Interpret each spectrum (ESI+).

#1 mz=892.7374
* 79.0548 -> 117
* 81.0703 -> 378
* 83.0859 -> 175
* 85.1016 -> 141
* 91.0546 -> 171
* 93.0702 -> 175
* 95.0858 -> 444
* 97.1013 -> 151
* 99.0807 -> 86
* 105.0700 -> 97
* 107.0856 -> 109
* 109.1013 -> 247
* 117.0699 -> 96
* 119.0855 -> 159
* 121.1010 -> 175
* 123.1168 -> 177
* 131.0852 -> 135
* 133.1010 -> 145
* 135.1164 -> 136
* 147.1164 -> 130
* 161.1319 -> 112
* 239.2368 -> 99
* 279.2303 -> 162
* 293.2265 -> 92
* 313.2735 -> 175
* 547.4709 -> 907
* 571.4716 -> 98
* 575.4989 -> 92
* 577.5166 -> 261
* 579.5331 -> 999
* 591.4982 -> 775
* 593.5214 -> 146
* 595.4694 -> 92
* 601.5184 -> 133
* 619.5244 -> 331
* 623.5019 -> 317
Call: Level 3: TG 54:8 | C57H94O6 | [M+NH4]+. Only the total of carbons and double bonds is known. Elutes at 944 s. Energy setting: 25.

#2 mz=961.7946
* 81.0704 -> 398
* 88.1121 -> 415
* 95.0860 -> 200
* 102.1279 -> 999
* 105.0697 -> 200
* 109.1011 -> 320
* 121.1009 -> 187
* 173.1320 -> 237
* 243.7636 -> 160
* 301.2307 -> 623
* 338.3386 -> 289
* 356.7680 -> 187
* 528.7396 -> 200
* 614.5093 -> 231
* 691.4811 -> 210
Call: The ion is C61H105N2O6+. This ion alone may not settle the call. Confidence 0.94. Elutes at 944 s. Energy setting: 25.

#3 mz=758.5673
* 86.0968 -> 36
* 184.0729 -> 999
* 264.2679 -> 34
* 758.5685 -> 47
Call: Lipid PC 34:2 (C42H80NO8P, [M+H]+); chains and positions are not fixed. Confidence 0.99. Elutes at 945 s. Energy setting: 25.

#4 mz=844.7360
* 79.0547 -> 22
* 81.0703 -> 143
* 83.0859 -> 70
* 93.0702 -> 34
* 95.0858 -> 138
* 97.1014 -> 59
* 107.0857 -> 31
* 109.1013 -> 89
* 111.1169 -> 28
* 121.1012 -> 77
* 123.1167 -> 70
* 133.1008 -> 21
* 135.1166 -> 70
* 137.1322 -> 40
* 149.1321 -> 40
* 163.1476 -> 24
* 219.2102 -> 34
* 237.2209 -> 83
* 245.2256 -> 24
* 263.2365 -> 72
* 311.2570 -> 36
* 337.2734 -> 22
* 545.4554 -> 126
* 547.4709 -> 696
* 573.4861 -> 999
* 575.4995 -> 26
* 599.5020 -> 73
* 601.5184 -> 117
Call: Level 3: TG 50:4 | C53H94O6 | [M+NH4]+. Elutes at 945 s. Energy setting: 25.

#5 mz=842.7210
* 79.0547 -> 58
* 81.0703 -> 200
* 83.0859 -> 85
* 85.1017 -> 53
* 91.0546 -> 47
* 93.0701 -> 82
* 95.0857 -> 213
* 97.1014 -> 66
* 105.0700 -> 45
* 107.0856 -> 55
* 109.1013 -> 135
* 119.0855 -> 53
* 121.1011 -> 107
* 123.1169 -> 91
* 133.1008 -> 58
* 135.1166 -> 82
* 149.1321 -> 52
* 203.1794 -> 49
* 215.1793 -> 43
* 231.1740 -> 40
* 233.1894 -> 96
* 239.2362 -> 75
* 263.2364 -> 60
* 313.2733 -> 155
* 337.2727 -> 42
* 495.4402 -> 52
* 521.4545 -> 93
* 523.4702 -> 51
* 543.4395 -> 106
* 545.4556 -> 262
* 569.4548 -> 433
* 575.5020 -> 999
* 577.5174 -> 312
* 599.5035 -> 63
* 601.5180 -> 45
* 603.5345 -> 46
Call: Level 3: TG 50:5 | C53H92O6 | [M+NH4]+. Elutes at 946 s. Energy setting: 25.

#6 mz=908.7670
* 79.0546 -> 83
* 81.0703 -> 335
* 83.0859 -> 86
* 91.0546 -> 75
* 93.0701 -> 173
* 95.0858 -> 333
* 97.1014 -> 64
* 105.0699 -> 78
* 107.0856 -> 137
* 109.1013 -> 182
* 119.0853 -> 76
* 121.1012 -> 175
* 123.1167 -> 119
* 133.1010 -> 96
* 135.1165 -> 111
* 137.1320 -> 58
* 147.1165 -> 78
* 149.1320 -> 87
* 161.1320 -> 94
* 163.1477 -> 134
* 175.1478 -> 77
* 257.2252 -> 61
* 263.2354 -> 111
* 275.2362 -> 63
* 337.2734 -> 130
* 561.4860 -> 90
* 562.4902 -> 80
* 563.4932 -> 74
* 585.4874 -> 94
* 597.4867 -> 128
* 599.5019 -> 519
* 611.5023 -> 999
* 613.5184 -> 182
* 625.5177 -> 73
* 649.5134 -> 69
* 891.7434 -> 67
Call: [M+NH4]+ of TG 55:7, C58H98O6 (rule-based lipid annotation). Elutes at 948 s. Energy setting: 25.

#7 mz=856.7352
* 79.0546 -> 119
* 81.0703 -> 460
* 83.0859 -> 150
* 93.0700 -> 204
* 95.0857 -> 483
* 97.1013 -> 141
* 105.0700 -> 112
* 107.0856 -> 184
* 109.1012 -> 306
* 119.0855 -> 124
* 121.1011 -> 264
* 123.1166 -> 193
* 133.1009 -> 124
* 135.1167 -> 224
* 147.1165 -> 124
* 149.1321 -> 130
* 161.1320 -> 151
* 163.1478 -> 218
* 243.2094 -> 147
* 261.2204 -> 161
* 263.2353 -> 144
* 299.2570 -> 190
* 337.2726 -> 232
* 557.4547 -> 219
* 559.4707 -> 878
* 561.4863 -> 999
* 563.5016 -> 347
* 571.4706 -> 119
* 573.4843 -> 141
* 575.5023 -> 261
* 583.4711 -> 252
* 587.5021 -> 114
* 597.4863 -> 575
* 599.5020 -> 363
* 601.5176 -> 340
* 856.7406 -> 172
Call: Lipid: TG 51:5 (C54H94O6, [M+NH4]+). Elutes at 948 s. Energy setting: 25.

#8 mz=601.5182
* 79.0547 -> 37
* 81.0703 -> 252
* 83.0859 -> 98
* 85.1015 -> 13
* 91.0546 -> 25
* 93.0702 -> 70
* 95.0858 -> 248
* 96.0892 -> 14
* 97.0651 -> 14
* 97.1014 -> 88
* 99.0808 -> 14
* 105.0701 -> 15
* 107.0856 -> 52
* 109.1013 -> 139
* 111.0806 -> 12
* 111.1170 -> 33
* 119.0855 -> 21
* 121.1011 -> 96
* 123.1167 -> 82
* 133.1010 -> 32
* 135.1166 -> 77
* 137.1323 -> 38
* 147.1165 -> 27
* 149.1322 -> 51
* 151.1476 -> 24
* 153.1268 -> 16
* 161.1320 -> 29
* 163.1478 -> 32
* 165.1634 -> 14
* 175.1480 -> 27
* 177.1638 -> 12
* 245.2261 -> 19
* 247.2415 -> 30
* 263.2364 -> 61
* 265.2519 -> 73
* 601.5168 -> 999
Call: The ion is C39H69O4+. Confidence 1.00. Elutes at 949 s. Energy setting: 25.

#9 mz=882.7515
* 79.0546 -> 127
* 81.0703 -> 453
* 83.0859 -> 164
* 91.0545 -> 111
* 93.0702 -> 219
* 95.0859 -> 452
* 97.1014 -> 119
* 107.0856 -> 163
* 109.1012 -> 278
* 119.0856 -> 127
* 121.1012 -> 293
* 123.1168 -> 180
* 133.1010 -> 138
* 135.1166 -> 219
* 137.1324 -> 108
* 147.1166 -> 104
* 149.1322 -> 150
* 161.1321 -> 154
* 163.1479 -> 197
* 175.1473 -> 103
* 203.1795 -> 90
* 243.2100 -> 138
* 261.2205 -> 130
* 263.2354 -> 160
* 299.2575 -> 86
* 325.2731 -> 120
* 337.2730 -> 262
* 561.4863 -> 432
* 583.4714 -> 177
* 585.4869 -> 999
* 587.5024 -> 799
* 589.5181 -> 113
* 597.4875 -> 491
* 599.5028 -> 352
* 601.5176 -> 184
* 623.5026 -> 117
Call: [M+NH4]+ of TG 53:6, C56H96O6 (rule-based lipid annotation). Elutes at 949 s. Energy setting: 25.

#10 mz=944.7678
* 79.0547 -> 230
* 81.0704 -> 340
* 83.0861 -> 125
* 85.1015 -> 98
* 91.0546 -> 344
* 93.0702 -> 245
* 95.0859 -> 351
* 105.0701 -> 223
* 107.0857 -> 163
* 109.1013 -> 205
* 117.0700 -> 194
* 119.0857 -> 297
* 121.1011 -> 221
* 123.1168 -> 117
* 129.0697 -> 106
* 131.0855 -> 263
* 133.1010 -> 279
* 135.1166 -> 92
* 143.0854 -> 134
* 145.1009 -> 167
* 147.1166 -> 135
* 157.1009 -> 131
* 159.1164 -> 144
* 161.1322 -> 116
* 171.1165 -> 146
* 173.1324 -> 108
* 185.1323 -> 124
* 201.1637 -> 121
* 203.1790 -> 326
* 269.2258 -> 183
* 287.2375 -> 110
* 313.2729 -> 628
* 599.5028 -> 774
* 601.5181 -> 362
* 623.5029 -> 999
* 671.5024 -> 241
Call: [M+NH4]+ of TG 58:10, C61H98O6 (rule-based lipid annotation). Elutes at 950 s. Energy setting: 25.

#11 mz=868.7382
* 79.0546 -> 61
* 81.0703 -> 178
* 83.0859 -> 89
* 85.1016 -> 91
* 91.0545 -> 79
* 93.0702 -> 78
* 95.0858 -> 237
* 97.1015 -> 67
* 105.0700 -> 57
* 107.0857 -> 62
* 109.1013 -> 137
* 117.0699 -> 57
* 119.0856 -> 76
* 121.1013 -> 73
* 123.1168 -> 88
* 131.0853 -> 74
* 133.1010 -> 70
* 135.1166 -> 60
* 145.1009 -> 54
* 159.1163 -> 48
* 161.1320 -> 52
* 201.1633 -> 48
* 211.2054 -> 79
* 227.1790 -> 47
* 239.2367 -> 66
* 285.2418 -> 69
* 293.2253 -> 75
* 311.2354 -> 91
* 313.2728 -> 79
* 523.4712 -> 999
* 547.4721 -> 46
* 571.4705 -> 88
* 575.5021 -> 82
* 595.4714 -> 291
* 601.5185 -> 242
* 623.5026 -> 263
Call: [M+NH4]+ of TG 52:6, C55H94O6 (rule-based lipid annotation). Elutes at 951 s. Energy setting: 25.

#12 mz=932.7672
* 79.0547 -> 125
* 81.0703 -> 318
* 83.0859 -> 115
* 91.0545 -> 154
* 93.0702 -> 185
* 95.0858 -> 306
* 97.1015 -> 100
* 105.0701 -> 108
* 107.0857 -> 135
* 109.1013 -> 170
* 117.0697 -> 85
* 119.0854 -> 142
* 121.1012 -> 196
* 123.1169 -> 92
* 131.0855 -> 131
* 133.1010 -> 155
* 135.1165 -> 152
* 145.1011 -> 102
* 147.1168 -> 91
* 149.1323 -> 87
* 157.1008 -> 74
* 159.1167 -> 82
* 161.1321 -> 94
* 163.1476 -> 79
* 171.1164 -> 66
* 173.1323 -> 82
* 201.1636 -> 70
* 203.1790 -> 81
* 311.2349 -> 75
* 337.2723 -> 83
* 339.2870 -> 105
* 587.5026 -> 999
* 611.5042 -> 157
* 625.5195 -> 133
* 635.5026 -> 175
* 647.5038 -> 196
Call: Lipid: TG 57:9 (C60H98O6, [M+NH4]+). Elutes at 952 s. Energy setting: 25.

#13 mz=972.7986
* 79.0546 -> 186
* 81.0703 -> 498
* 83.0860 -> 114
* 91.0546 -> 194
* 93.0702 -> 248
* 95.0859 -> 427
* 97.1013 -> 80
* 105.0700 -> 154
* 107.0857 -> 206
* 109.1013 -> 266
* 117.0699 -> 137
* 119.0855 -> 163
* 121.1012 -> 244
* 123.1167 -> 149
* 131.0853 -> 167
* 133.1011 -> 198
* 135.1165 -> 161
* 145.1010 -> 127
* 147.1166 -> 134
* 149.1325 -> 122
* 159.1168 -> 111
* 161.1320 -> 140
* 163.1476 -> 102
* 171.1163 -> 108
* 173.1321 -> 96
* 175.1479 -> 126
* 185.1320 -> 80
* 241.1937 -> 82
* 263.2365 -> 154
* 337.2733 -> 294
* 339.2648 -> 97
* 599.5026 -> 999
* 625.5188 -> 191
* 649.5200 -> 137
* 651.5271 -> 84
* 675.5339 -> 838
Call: triacylglycerol; TG 60:10; C63H102O6; [M+NH4]+. Elutes at 952 s. Energy setting: 25.

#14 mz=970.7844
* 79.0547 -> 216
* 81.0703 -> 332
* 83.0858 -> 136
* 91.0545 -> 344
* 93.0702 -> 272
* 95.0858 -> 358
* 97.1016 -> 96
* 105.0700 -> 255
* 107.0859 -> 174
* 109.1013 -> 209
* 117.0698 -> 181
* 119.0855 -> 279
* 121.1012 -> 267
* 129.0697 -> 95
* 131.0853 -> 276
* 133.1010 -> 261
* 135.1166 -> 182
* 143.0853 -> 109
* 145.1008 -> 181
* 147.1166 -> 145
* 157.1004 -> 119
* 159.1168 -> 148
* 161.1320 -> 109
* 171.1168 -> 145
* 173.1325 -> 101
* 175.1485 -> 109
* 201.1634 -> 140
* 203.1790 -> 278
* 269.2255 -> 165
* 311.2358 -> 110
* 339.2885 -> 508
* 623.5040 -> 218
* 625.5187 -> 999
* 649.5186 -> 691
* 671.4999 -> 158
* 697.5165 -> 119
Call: triacylglycerol; TG 60:11; C63H100O6; [M+NH4]+. Elutes at 952 s. Energy setting: 25.

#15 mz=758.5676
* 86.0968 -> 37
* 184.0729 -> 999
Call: Lipid PC 34:2 (C42H80NO8P, [M+H]+); chains and positions are not fixed. Confidence 0.99. Elutes at 953 s. Energy setting: 25.

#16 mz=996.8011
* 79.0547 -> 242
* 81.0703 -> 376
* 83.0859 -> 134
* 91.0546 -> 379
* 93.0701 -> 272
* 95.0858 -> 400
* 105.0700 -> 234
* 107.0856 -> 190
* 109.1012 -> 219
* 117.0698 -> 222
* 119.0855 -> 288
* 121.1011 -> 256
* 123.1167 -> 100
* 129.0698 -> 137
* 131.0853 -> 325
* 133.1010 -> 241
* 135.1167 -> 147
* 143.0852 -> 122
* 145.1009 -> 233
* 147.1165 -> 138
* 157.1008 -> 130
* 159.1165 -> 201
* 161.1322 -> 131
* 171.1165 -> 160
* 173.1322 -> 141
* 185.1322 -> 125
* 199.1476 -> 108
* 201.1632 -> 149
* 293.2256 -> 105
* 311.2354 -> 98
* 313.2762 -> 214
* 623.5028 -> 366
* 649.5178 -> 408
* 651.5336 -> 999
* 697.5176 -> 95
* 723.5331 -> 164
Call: The ion is C65H106NO6+. Class: Glycerolipids. Confidence 1.00. Elutes at 954 s. Energy setting: 25.

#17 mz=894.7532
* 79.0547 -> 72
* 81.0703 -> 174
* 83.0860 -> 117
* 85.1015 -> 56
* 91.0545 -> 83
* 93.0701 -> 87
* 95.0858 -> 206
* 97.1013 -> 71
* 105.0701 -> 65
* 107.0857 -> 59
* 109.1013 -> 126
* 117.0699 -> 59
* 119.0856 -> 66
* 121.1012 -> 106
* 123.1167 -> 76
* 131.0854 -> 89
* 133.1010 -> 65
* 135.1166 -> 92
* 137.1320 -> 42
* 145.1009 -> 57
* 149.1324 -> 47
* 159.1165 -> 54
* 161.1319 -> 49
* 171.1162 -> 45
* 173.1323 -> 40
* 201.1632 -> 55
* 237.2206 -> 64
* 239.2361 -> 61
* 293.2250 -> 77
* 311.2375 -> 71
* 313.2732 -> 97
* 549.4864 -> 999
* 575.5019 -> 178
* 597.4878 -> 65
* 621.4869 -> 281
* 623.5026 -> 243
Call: triacylglycerol; TG 54:7; C57H96O6; [M+NH4]+. Sum composition; the individual chains are not resolved. Elutes at 955 s. Energy setting: 25.

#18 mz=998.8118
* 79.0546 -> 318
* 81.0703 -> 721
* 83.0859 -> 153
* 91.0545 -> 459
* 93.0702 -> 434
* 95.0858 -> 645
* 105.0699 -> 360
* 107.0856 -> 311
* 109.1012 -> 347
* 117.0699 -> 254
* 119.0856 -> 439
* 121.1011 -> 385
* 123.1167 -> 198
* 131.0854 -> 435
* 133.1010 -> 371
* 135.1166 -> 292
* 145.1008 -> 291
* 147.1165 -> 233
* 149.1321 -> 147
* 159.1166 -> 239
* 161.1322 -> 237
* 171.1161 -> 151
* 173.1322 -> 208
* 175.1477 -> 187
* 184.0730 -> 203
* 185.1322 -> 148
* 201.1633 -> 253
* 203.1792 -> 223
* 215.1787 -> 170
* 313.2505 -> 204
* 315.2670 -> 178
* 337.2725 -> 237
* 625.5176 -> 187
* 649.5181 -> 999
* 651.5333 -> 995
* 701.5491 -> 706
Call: [M+NH4]+ of TG 62:11, C65H104O6 (rule-based lipid annotation). Elutes at 956 s. Energy setting: 25.

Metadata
Species: Mus musculus
MS platform: Thermo Q Exactive Plus Orbitrap
This injection: treatment: 24 h fasting, no NAC; genotype: wild type; method: positive mode, reversed phase C18; material: liver; chromatography: Reversed phase; ACQUITY UPLC CSH C18 (100 x 2.1mm,1.7um)
Dataset: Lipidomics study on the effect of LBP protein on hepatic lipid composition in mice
